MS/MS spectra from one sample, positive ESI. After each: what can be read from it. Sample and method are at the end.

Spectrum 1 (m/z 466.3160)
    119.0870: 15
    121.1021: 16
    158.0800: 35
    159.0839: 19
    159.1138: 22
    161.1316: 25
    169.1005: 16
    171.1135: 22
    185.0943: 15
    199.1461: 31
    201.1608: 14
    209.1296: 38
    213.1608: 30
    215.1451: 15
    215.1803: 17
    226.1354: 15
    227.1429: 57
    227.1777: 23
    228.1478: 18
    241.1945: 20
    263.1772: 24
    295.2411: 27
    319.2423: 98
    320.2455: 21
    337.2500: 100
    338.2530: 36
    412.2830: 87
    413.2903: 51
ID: Composition C26H44NO6+; not identified further. May be an in-source fragment. RT 5.4 min.
Fragment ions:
  158.0800: C7H12NO3+
  161.1316: C12H17+
  169.1005: C13H13+
  185.0943: C13H13O+
  199.1461: C15H19+
  226.1354: C16H18O+•
  227.1429: C16H19O+
  227.1777: C17H23+
  241.1945: C18H25+
  319.2423: C24H31+
  337.2500: C24H33O+
  412.2830: C26H38NO3+
  413.2903: C23H41O6+

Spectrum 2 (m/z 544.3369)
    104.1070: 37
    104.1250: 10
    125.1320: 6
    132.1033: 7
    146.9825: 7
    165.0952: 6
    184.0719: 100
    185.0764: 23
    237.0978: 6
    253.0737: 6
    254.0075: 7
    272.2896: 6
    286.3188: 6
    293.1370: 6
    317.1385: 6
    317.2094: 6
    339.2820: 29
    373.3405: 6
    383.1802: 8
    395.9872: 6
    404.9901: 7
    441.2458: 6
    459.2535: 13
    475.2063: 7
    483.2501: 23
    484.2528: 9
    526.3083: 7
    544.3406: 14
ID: Composition C28H51NO7P+; not identified further. Class: Glycerophospholipids. RT 6.6 min.
Fragment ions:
  104.1070: C5H14NO+
  125.1320: C9H17+
  146.9825: C4H4O4P+
  184.0719: C5H15NO4P+
  317.2094: C20H29O3+
  544.3406: C28H51NO7P+ (precursor)

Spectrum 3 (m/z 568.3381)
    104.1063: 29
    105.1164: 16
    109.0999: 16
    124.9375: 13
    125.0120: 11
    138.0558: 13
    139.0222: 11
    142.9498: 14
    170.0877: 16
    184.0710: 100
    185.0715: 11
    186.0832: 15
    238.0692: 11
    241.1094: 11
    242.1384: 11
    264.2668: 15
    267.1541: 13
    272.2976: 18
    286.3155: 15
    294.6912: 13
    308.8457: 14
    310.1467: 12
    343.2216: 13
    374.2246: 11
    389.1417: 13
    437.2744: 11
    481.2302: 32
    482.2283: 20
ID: LPC 22:6, C30H50NO7P, [M+H]+; lysophosphatidylcholine by its class-specific fragments. RT 6.7 min.
Fragment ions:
  104.1063: C5H14NO+
  109.0999: C8H13+
  184.0710: C9H12O4+•
  241.1094: C15H15NO2+•
  242.1384: C12H20NO4+
  264.2668: C18H34N+
  343.2216: C15H36O6P+
  481.2302: C25H38O7P+
  482.2283: C24H37NO7P+

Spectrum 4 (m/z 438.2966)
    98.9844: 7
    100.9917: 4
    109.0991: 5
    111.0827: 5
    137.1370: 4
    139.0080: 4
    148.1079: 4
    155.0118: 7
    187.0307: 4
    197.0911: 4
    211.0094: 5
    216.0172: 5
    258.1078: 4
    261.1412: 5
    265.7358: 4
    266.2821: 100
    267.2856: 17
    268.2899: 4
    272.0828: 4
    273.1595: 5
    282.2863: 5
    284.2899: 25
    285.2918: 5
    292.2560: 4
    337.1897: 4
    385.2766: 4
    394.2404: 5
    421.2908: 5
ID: Composition C21H45NO6P+; not identified further. RT 6.9 min.
Fragment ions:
  98.9844: H4O4P+
  258.1078: C8H21NO6P+
  266.2821: C18H36N+

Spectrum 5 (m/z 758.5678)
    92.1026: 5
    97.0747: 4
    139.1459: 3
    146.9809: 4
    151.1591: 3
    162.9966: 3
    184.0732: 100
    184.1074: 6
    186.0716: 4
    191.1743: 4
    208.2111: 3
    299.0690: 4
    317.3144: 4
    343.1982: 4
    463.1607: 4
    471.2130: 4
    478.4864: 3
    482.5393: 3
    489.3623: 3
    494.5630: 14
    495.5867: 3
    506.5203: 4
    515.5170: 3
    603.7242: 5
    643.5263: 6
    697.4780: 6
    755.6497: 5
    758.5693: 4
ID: [M+H]+ of PC 34:2, C42H80NO8P. RT 13.0 min.
Fragment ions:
  184.0732: C5H15NO4P+
  494.5630: C34H72N+
  643.5263: C41H71O5+
  758.5693: C42H81NO8P+ (precursor)

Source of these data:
Sample origin: Homo sapiens
MS platform: maXis
Material: cystic fibrosis sputum
Dose: pH 7
Treatment: culture in medium at set pH
Clinical group: cystic fibrosis
Study: WinCF pH Experiment Dec 2015
